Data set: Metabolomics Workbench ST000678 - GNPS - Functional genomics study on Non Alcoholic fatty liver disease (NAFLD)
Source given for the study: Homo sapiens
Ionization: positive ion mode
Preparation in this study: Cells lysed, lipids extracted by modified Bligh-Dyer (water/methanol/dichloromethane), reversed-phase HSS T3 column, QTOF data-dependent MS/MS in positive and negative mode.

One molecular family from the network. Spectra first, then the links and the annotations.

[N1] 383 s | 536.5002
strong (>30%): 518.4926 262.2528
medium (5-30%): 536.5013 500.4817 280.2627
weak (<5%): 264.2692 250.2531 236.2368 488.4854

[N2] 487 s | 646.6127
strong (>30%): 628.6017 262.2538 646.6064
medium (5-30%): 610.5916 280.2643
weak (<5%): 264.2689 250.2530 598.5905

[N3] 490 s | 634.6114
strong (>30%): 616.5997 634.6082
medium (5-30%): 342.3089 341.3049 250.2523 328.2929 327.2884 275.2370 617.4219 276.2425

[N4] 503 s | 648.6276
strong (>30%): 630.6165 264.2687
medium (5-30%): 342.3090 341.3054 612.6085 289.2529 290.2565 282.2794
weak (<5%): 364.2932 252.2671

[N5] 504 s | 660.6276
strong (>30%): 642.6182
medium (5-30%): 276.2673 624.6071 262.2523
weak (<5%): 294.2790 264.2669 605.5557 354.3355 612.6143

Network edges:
N1 to N2: +110.1125, +C8H14
N2 to N5: +14.0149, +CH2
N2 to N4: +2.0149, +H2
N3 to N2: +12.0013, +C

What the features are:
N2: C42H80NO3+; most likely C42H79NO3 as [M+H]+. No structure assigned. Class: Sphingolipids.
N1: C34H66NO3+; most likely C34H65NO3 as [M+H]+. No structure assigned. Class: Sphingolipids.
N5: C43H82NO3+; most likely C43H81NO3 as [M+H]+. No structure assigned. Class: Sphingolipids.
N4: Cer 18:1;O2/24:1, C42H81NO3, [M+H]+; ceramide by its class-specific fragments.
N3: C41H80NO3+; most likely C41H79NO3 as [M+H]+. No structure assigned. Class: Sphingolipids.
